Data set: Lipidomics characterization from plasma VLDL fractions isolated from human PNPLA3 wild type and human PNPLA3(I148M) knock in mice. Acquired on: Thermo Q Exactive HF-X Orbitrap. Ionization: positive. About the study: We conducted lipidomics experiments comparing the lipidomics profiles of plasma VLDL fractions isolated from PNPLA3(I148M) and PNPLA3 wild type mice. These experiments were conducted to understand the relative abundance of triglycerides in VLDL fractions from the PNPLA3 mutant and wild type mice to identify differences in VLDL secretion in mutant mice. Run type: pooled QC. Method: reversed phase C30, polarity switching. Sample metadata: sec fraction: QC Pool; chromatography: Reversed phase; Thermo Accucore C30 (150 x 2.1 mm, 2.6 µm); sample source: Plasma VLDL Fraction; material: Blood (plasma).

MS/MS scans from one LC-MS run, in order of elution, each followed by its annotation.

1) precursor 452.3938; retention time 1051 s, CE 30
above 25% of base peak: 89.060, 133.086, 211.961
5-25%: 155.070 [C8H11O3+], 163.132 [C8H19O3+], 165.845, 177.112, 186.969, 195.122 [C8H19O5+], 202.222, 211.973, 239.148 [C10H23O6+], 252.264, 368.718
ID: Ion C24H54NO6+, likely [M+NH4]+ of C24H50O6; structure open. Likely class: Organooxygen compounds.
Possible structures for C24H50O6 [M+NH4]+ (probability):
CCCCCCCCCCCCCCOCCOCCOCCOCCOCCO 0.30
CCCCCCCCCCCCC(C)OCCOCCOCCOCCOCCO (in silico) 0.06
CCCCCCCCCCCC(CC)OCCOCCOCCOCCOCCO (in silico) 0.03
none of these 0.61

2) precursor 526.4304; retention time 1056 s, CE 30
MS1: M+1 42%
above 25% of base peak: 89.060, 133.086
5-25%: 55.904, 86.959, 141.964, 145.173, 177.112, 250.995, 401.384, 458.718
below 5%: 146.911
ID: Ion C27H60NO8+, likely [M+NH4]+ of C27H56O8; structure open. Likely class: Organooxygen compounds.
Possible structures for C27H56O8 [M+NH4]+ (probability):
CCCCCCCCCCCCCOCCOCCOCCOCCOCCOCCOCCO 0.19
CCCCCCCCCCCC(C)OCCOCCOCCOCCOCCOCCOCCO (in silico) 0.10
none of these 0.71

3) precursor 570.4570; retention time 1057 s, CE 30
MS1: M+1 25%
above 25% of base peak: 89.060 [C4H9O2+], 133.086 [C6H13O3+]
5-25%: 51.068, 61.997, 87.044 [C4H7O2+], 104.134, 168.902, 177.112 [C8H17O4+], 335.704, 416.476, 483.858
below 5%: 73.960, 153.965, 157.840
ID: Ion C29H64NO9+, likely [M+NH4]+ of C29H60O9; structure open.
Possible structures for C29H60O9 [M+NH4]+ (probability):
CCCCCCCCCCCC(C)OCCOCCOCCOCCOCCOCCOCCOCCO 0.26
CCCCCCCCCCCCCOCCOCCOCCOCCOCCOCCOCCOCCO 0.14
CCCCCCCCCCC(CC)OCCOCCOCCOCCOCCOCCOCCOCCO (in silico) 0.04
CCCCCCC(CCCCCC)OCCOCCOCCOCCOCCOCCOCCOCCO (in silico) 0.03
none of these 0.53

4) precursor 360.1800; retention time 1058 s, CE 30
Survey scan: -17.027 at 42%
above 25% of base peak: 163.075 [C10H11O2+ (loss of C10H15NO3)]
5-25%: 105.034 [C7H5O+], 138.856, 161.858, 279.292
ID: Ion formula C20H26NO5+; adduct and structure open.

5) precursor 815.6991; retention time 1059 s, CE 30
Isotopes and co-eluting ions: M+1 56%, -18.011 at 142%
above 25% of base peak: 184.073 [C5H15NO4P+]
5-25%: 86.097 [C5H12N+]
below 5%: 125.000
ID: [M+H]+ of SM 42:1;O2, C47H95N2O6P.
